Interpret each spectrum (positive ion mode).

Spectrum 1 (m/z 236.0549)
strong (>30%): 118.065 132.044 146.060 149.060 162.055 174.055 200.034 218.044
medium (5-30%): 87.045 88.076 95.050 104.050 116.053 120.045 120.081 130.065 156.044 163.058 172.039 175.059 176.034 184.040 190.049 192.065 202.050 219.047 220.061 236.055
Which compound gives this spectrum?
C11H10NO5+; most likely C11H9NO5 as [M+H]+. No structure assigned. RT 1.8 min.
Peak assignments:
  m/z 236.055 C11H10NO5+ precursor
  m/z 218.044 C11H8NO4+ (H2O lost)
  m/z 200.034 C11H6NO3+ (2 H2O lost)
  m/z 192.065 C10H10NO3+ (CO2 lost)
  m/z 190.049 C10H8NO3+ (CH2O2 lost)
  m/z 176.034 C9H6NO3+ (C2H4O2 lost)
  m/z 174.055 C10H8NO2+ (CH2O3 lost)
  m/z 172.039 C10H6NO2+ (CH2O2 + H2O lost)
  m/z 162.055 C9H8NO2+ (C2H2O3 lost)
  m/z 156.044 C10H6NO+ (CH4O4 lost)
  m/z 149.060 C9H9O2+ (C2HNO3 lost)
  m/z 146.060 C9H8NO+ (C2H2O4 lost)
  m/z 132.044 C8H6NO+
  m/z 130.065 C9H8N+
  m/z 120.081 C8H10N+
  m/z 120.045 C7H6NO+
  m/z 118.065 C8H8N+
  m/z 104.050 C7H6N+
  m/z 95.050 C6H7O+

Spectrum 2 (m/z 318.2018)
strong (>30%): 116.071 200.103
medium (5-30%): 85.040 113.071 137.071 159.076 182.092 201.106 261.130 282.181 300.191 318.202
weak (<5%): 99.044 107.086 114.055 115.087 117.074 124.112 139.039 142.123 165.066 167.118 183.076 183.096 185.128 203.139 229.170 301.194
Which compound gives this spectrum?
Best ion formula, uncertain: C14H28N3O5+. RT 1.7 min.
Peak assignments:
  m/z 318.202 C14H28N3O5+ precursor
  m/z 300.191 C14H26N3O4+ (H2O lost)
  m/z 282.181 C14H24N3O3+ (2 H2O lost)
  m/z 200.103 C8H14N3O3+
  m/z 159.076 C6H11N2O3+
  m/z 137.071 C7H9N2O+
  m/z 116.071 C5H10NO2+
  m/z 113.071 C5H9N2O+
  m/z 85.040 C3H5N2O+

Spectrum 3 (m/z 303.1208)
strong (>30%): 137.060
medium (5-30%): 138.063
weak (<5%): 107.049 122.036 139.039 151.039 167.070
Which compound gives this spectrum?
C17H19O5+; most likely C17H18O5 as [M+H]+. No structure assigned. RT 1.7 min.
Peak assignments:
  m/z 137.060 C8H9O2+

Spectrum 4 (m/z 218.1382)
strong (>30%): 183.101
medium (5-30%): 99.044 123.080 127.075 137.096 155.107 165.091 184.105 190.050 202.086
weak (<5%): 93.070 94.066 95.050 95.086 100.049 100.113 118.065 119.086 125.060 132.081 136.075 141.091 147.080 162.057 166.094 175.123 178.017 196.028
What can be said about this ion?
C10H20NO4+; most likely C10H16O4 as [M+NH4]+. No structure assigned. RT 1.5 min.
Peak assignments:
  m/z 183.101 C10H15O3+ (H2O + NH3 lost)
  m/z 165.091 C10H13O2+ (2 H2O + NH3 lost)
  m/z 155.107 C9H15O2+ (CH5NO2 lost)
  m/z 137.096 C9H13O+ (CH7NO3 lost)
  m/z 127.075 C7H11O2+ (C3H9NO2 lost)
  m/z 123.080 C8H11O+ (C2H9NO3 lost)
  m/z 99.044 C5H7O2+
Candidates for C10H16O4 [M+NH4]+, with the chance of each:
  6,9-dioxo-decanoic acid, CC(=O)CCC(=O)CCCCC(=O)O 0.18
  other 0.82

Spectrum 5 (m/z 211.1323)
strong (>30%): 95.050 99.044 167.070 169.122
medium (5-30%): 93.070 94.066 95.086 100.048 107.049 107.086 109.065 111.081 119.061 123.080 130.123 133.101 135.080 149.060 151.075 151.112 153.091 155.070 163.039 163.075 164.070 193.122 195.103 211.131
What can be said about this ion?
C12H19O3+; most likely C12H18O3 as [M+H]+. No structure assigned. RT 1.8 min.
Peak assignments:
  m/z 211.131 C12H19O3+ precursor
  m/z 193.122 C12H17O2+ (H2O lost)
  m/z 169.122 C10H17O2+ (C2H2O lost)
  m/z 167.070 C9H11O3+ (C3H8 lost)
  m/z 163.075 C10H11O2+ (C2H8O lost)
  m/z 155.070 C8H11O3+ (C4H8 lost)
  m/z 153.091 C9H13O2+ (C3H6O lost)
  m/z 151.112 C10H15O+ (C2H4O2 lost)
  m/z 151.075 C9H11O2+ (C3H8O lost)
  m/z 149.060 C9H9O2+ (C3H10O lost)
  m/z 135.080 C9H11O+ (C3H8O2 lost)
  m/z 133.101 C10H13+ (C2H6O3 lost)
  m/z 123.080 C8H11O+ (C4H8O2 lost)
  m/z 111.081 C7H11O+
  m/z 109.065 C7H9O+
  m/z 107.086 C8H11+
  m/z 107.049 C7H7O+
  m/z 99.044 C5H7O2+
  m/z 95.086 C7H11+
  m/z 95.050 C6H7O+
  m/z 93.070 C7H9+

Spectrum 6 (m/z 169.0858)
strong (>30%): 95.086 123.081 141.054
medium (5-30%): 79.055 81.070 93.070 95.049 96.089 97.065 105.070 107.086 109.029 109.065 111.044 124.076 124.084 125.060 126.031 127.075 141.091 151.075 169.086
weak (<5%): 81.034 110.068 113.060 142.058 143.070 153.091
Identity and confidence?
Ion formula C9H13O3+; adduct and structure open. RT 1.6 min.
Peak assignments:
  m/z 169.086 C9H13O3+ precursor
  m/z 151.075 C9H11O2+ (H2O lost)
  m/z 141.091 C8H13O2+ (CO lost)
  m/z 141.054 C7H9O3+ (C2H4 lost)
  m/z 127.075 C7H11O2+ (C2H2O lost)
  m/z 125.060 C7H9O2+ (C2H4O lost)
  m/z 123.081 C8H11O+ (CH2O2 lost)
  m/z 111.044 C6H7O2+ (C3H6O lost)
  m/z 109.065 C7H9O+ (C2H4O2 lost)
  m/z 109.029 C6H5O2+ (C3H8O lost)
  m/z 107.086 C8H11+ (CH2O3 lost)
  m/z 105.070 C8H9+ (CH2O2 + H2O lost)
  m/z 97.065 C6H9O+ (C3H4O2 lost)
  m/z 95.086 C7H11+ (C2H2O3 lost)
  m/z 95.049 C6H7O+ (C3H6O2 lost)
  m/z 93.070 C7H9+ (C2H4O3 lost)
  m/z 81.070 C6H9+ (C3H4O3 lost)
  m/z 79.055 C6H7+ (C3H6O3 lost)

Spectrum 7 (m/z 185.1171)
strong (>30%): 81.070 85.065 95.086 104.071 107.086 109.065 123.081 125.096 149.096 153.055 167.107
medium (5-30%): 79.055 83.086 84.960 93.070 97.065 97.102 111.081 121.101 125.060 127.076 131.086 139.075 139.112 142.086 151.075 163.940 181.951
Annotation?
C10H17O3+; most likely C10H16O3 as [M+H]+. No structure assigned. RT 1.4 min.
Peak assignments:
  m/z 167.107 C10H15O2+ (H2O lost)
  m/z 151.075 C9H11O2+ (CH6O lost)
  m/z 149.096 C10H13O+ (2 H2O lost)
  m/z 139.112 C9H15O+ (CH2O2 lost)
  m/z 139.075 C8H11O2+ (C2H6O lost)
  m/z 131.086 C10H11+ (3 H2O lost)
  m/z 127.076 C7H11O2+ (C3H6O lost)
  m/z 125.096 C8H13O+ (C2H4O2 lost)
  m/z 125.060 C7H9O2+ (C3H8O lost)
  m/z 123.081 C8H11O+ (C2H6O2 lost)
  m/z 121.101 C9H13+ (CH2O2 + H2O lost)
  m/z 111.081 C7H11O+ (C3H6O2 lost)
  m/z 109.065 C7H9O+ (C3H8O2 lost)
  m/z 107.086 C8H11+ (C2H6O3 lost)
  m/z 97.102 C7H13+ (C3H4O3 lost)
  m/z 97.065 C6H9O+ (C4H8O2 lost)
  m/z 95.086 C7H11+ (C3H6O3 lost)
  m/z 93.070 C7H9+ (C3H8O3 lost)
  m/z 85.065 C5H9O+
  m/z 83.086 C6H11+
  m/z 81.070 C6H9+
  m/z 79.055 C6H7+
Candidates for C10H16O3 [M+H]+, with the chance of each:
  3-isopropenyl-6-oxoheptanoic acid, C=C(C)C(CCC(C)=O)CC(=O)O 0.14
  other 0.86

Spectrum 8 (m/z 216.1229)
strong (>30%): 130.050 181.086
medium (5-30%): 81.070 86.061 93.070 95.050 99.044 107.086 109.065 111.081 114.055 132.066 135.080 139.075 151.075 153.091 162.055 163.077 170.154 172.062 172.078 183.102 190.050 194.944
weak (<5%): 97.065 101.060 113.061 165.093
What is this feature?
Ion formula C10H18NO4+; adduct and structure open. RT 1.4 min.
Peak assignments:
  m/z 181.086 C10H13O3+ (H2O + NH3 lost)
  m/z 153.091 C9H13O2+ (CH5NO2 lost)
  m/z 151.075 C9H11O2+ (CH7NO2 lost)
  m/z 139.075 C8H11O2+ (C2H7NO2 lost)
  m/z 135.080 C9H11O+ (CH7NO3 lost)
  m/z 111.081 C7H11O+
  m/z 109.065 C7H9O+
  m/z 107.086 C8H11+
  m/z 101.060 C5H9O2+
  m/z 99.044 C5H7O2+
  m/z 97.065 C6H9O+
  m/z 95.050 C6H7O+
  m/z 93.070 C7H9+
  m/z 81.070 C6H9+

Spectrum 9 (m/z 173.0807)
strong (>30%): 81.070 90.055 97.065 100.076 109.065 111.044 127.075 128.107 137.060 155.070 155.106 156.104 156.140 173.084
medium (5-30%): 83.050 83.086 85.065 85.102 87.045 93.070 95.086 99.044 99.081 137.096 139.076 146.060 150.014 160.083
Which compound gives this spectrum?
Ion formula C8H13O4+; adduct and structure open. RT 1.5 min.
Peak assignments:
  m/z 155.070 C8H11O3+ (H2O lost)
  m/z 137.060 C8H9O2+ (2 H2O lost)
  m/z 127.075 C7H11O2+ (CH2O2 lost)
  m/z 111.044 C6H7O2+ (C2H6O2 lost)
  m/z 109.065 C7H9O+ (CH2O2 + H2O lost)
  m/z 99.081 C6H11O+ (C2H2O3 lost)
  m/z 99.044 C5H7O2+ (C3H6O2 lost)
  m/z 97.065 C6H9O+ (C2H4O3 lost)
  m/z 95.086 C7H11+ (CH2O4 lost)
  m/z 93.070 C7H9+ (CH4O4 lost)
  m/z 87.045 C4H7O2+ (C4H6O2 lost)
  m/z 85.102 C6H13+ (C2O4 lost)
  m/z 85.065 C5H9O+ (C3H4O3 lost)
  m/z 83.086 C6H11+ (C2H2O4 lost)
  m/z 83.050 C5H7O+ (C3H6O3 lost)
  m/z 81.070 C6H9+ (C2H4O4 lost)

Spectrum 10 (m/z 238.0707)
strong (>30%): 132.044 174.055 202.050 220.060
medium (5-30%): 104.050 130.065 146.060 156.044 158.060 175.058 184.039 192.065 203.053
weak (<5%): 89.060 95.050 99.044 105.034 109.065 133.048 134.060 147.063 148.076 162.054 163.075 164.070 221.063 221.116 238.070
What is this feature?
C11H12NO5+; most likely C11H11NO5 as [M+H]+. No structure assigned. RT 1.7 min.
Peak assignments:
  m/z 238.070 C11H12NO5+ precursor
  m/z 220.060 C11H10NO4+ (H2O lost)
  m/z 202.050 C11H8NO3+ (2 H2O lost)
  m/z 192.065 C10H10NO3+ (CH2O2 lost)
  m/z 184.039 C11H6NO2+ (3 H2O lost)
  m/z 174.055 C10H8NO2+ (CH2O2 + H2O lost)
  m/z 158.060 C10H8NO+ (CH4O4 lost)
  m/z 156.044 C10H6NO+ (CH6O4 lost)
  m/z 146.060 C9H8NO+ (C2H4O4 lost)
  m/z 132.044 C8H6NO+
  m/z 130.065 C9H8N+
  m/z 104.050 C7H6N+

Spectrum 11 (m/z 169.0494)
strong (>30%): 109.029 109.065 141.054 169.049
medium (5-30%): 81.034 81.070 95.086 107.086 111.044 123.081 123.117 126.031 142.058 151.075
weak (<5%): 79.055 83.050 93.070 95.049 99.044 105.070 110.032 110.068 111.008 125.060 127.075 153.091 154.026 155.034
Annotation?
Ion formula C8H9O4+; adduct and structure open. RT 1.7 min.
Peak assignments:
  m/z 169.049 C8H9O4+ precursor
  m/z 155.034 C7H7O4+ (CH2 lost)
  m/z 141.054 C7H9O3+ (CO lost)
  m/z 126.031 C6H6O3+•
  m/z 111.044 C6H7O2+ (C2H2O2 lost)
  m/z 111.008 C5H3O3+ (C3H6O lost)
  m/z 109.029 C6H5O2+ (C2H4O2 lost)
  m/z 95.049 C6H7O+ (C2H2O3 lost)
  m/z 81.070 C6H9+ (C2O4 lost)
  m/z 81.034 C5H5O+ (C3H4O3 lost)
  m/z 79.055 C6H7+ (C2H2O4 lost)

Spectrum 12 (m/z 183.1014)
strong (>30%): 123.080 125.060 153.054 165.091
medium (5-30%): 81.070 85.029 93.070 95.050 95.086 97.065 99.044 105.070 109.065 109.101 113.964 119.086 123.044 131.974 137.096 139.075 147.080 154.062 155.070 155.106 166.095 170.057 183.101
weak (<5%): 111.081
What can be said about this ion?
Ion formula C10H15O3+; adduct and structure open. RT 1.7 min.
Peak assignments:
  m/z 183.101 C10H15O3+ precursor
  m/z 165.091 C10H13O2+ (H2O lost)
  m/z 155.106 C9H15O2+ (CO lost)
  m/z 155.070 C8H11O3+ (C2H4 lost)
  m/z 154.062 C8H10O3+•
  m/z 153.054 C8H9O3+ (C2H6 lost)
  m/z 147.080 C10H11O+ (2 H2O lost)
  m/z 139.075 C8H11O2+ (C2H4O lost)
  m/z 137.096 C9H13O+ (CH2O2 lost)
  m/z 125.060 C7H9O2+ (C3H6O lost)
  m/z 123.080 C8H11O+ (C2H4O2 lost)
  m/z 123.044 C7H7O2+ (C3H8O lost)
  m/z 119.086 C9H11+ (CH2O2 + H2O lost)
  m/z 111.081 C7H11O+ (C3H4O2 lost)
  m/z 109.101 C8H13+ (C2H2O3 lost)
  m/z 109.065 C7H9O+ (C3H6O2 lost)
  m/z 105.070 C8H9+ (C2H6O3 lost)
  m/z 99.044 C5H7O2+ (C5H8O lost)
  m/z 97.065 C6H9O+ (C4H6O2 lost)
  m/z 95.086 C7H11+ (C3H4O3 lost)
  m/z 95.050 C6H7O+ (C4H8O2 lost)
  m/z 93.070 C7H9+ (C3H6O3 lost)
  m/z 85.029 C4H5O2+ (C6H10O lost)
  m/z 81.070 C6H9+

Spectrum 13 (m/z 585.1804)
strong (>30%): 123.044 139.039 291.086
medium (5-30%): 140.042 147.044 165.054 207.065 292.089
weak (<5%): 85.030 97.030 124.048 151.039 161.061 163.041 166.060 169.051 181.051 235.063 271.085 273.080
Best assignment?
Ion formula C26H33O15+; adduct and structure open. RT 1.6 min.
Peak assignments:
  m/z 291.086 C15H15O6+
  m/z 207.065 C11H11O4+
  m/z 165.054 C9H9O3+
  m/z 147.044 C9H7O2+
  m/z 139.039 C7H7O3+
  m/z 123.044 C7H7O2+

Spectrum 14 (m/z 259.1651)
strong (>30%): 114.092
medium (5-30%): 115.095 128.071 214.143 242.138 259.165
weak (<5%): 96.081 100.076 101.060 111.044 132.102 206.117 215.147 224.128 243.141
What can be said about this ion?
C12H23N2O4+; most likely C12H22N2O4 as [M+H]+. No structure assigned. RT 1.6 min.
Peak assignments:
  m/z 259.165 C12H23N2O4+ precursor
  m/z 242.138 C12H20NO4+ (NH3 lost)
  m/z 214.143 C11H20NO3+ (CH3NO lost)
  m/z 128.071 C6H10NO2+
  m/z 114.092 C6H12NO+
  m/z 111.044 C6H7O2+
Candidates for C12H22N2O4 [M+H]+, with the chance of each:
  NC(=O)CCCCC(=O)NCCCCCC(=O)O (in silico) 0.11
  other 0.89

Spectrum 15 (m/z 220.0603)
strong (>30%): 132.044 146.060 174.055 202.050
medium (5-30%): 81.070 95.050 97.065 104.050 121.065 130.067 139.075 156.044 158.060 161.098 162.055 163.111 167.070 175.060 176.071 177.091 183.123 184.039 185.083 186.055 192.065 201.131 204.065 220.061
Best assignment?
Ion formula C11H10NO4+; adduct and structure open. Possibly an in-source product of scan 10. RT 1.7 min.
Peak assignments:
  m/z 220.061 C11H10NO4+ precursor
  m/z 202.050 C11H8NO3+ (H2O lost)
  m/z 192.065 C10H10NO3+ (CO lost)
  m/z 184.039 C11H6NO2+ (2 H2O lost)
  m/z 176.071 C10H10NO2+ (CO2 lost)
  m/z 174.055 C10H8NO2+ (CH2O2 lost)
  m/z 162.055 C9H8NO2+ (C2H2O2 lost)
  m/z 158.060 C10H8NO+ (CH2O3 lost)
  m/z 156.044 C10H6NO+ (CH2O2 + H2O lost)
  m/z 146.060 C9H8NO+ (C2H2O3 lost)
  m/z 132.044 C8H6NO+ (C3H4O3 lost)
  m/z 121.065 C8H9O+ (C3HNO3 lost)
  m/z 104.050 C7H6N+
  m/z 95.050 C6H7O+

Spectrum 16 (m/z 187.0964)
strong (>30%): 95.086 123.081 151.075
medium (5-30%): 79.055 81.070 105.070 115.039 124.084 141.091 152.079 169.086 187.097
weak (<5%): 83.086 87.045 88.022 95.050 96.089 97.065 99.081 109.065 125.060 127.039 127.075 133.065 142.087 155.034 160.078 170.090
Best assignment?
Ion formula C9H15O4+; adduct and structure open. RT 1.6 min.
Peak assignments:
  m/z 187.097 C9H15O4+ precursor
  m/z 169.086 C9H13O3+ (H2O lost)
  m/z 151.075 C9H11O2+ (2 H2O lost)
  m/z 141.091 C8H13O2+ (CH2O2 lost)
  m/z 123.081 C8H11O+ (CH2O2 + H2O lost)
  m/z 115.039 C5H7O3+ (C4H8O lost)
  m/z 105.070 C8H9+ (CH6O4 lost)
  m/z 95.086 C7H11+ (C2H4O4 lost)
  m/z 81.070 C6H9+
  m/z 79.055 C6H7+

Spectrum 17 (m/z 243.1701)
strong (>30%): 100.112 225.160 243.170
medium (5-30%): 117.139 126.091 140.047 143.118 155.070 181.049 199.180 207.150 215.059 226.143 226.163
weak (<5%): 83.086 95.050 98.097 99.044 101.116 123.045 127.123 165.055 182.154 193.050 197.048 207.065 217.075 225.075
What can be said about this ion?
C12H23N2O3+; most likely C12H22N2O3 as [M+H]+. No structure assigned. RT 1.3 min.
Peak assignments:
  m/z 243.170 C12H23N2O3+ precursor
  m/z 226.143 C12H20NO3+ (NH3 lost)
  m/z 225.160 C12H21N2O2+ (H2O lost)
  m/z 207.150 C12H19N2O+ (2 H2O lost)
  m/z 199.180 C11H23N2O+ (CO2 lost)
  m/z 182.154 C11H20NO+ (CH3NO2 lost)
  m/z 155.070 C8H11O3+ (C4H12N2 lost)
  m/z 143.118 C7H15N2O+
  m/z 140.047 C7H8O3+•
  m/z 127.123 C7H15N2+
  m/z 126.091 C7H12NO+
  m/z 123.045 C7H7O2+
  m/z 117.139 C6H17N2+
  m/z 100.112 C6H14N+
  m/z 99.044 C5H7O2+
  m/z 98.097 C6H12N+
  m/z 83.086 C6H11+

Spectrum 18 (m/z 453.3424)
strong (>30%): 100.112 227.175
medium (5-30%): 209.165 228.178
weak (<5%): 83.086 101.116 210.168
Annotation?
Ion formula C24H45N4O4+; adduct and structure open. RT 1.3 min.
Peak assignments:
  m/z 227.175 C12H23N2O2+
  m/z 209.165 C12H21N2O+
  m/z 100.112 C6H14N+

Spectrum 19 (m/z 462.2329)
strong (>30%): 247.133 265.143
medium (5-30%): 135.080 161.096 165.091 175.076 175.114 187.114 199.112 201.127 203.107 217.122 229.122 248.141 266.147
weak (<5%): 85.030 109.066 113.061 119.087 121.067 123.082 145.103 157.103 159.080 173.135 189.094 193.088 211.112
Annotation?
C21H36NO10+; most likely C21H32O10 as [M+NH4]+. No structure assigned. RT 1.6 min.
Peak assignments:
  m/z 265.143 C15H21O4+
  m/z 247.133 C15H19O3+
  m/z 229.122 C15H17O2+
  m/z 217.122 C14H17O2+
  m/z 211.112 C15H15O+
  m/z 203.107 C13H15O2+
  m/z 201.127 C14H17O+
  m/z 199.112 C14H15O+
  m/z 175.076 C11H11O2+
  m/z 165.091 C10H13O2+
  m/z 161.096 C11H13O+
  m/z 159.080 C11H11O+
  m/z 135.080 C9H11O+
Candidates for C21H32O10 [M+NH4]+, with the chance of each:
  dihydrophaseic acid 4-O-glucoside, CC(C=CC1(O)C2(C)COC1(C)CC(OC1OC(CO)C(O)C(O)C1O)C2)=CC(=O)O 0.28
  CC1C2(OC3OC(CO)C(O)C(O)C3O)CC34CC(=O)OC3(CC(O)C4C)C1(C)CO2 0.05
  other 0.67

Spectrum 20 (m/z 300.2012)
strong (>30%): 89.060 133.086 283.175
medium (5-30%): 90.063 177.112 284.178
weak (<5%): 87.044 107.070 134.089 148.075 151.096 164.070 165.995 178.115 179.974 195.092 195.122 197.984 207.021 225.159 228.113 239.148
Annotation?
Hexaethylene glycol, OCCOCCOCCOCCOCCOCCO; C12H26O7, [M+NH4]+. No standard was run. Likely class: Organooxygen compounds. RT 1.6 min.
Peak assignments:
  m/z 283.175 C12H27O7+ (NH3 lost)
  m/z 133.086 C6H13O3+ (*CCOCCOCCO)
  m/z 89.060 C4H9O2+ (*CCOCCO)
Candidates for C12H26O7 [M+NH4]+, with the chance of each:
  Hexaethylene glycol, OCCOCCOCCOCCOCCOCCO 0.93
  other 0.07

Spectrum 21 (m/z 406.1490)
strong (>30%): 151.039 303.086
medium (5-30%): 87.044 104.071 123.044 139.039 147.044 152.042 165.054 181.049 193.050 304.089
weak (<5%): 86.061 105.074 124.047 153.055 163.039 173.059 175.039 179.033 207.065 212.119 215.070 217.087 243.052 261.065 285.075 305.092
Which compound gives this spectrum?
C20H24NO8+; most likely C20H23NO8 as [M+H]+. No structure assigned. Likely class: Flavonoids. RT 1.6 min.
Peak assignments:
  m/z 303.086 C16H15O6+
  m/z 285.075 C16H13O5+
  m/z 193.050 C10H9O4+
  m/z 181.049 C9H9O4+
  m/z 165.054 C9H9O3+
  m/z 163.039 C9H7O3+
  m/z 151.039 C8H7O3+
  m/z 147.044 C9H7O2+
  m/z 139.039 C7H7O3+
  m/z 123.044 C7H7O2+
  m/z 104.071 C4H10NO2+
  m/z 87.044 C4H7O2+
Candidates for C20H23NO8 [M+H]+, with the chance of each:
  O=C(O)CCCNCc1c(O)cc(O)c2c1OC(c1ccc(O)c(O)c1)C(O)C2 (in silico) 0.20
  other 0.80

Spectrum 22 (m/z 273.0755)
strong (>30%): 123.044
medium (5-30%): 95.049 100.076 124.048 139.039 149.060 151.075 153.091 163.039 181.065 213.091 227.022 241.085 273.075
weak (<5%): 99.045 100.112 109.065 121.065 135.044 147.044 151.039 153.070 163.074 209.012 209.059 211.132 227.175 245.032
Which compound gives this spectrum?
Ion formula C15H13O5+; adduct and structure open. RT 1.8 min.
Peak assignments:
  m/z 273.075 C15H13O5+ precursor
  m/z 181.065 C13H9O+ (C2H4O4 lost)
  m/z 163.039 C9H7O3+
  m/z 149.060 C9H9O2+
  m/z 147.044 C9H7O2+
  m/z 139.039 C7H7O3+
  m/z 135.044 C8H7O2+
  m/z 123.044 C7H7O2+
  m/z 99.045 C5H7O2+
  m/z 95.049 C6H7O+

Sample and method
Source given for the study: Bike
Mass spectrometer: Q Exactive
Study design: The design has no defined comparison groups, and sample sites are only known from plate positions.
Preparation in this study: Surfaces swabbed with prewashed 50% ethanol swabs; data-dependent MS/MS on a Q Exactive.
This injection: extract: 50% ethanol swab; setting: bike and helmet surfaces; material: swab of bike, helmet or lock surface
Title: Wide MS Course Human Habitat Group 1
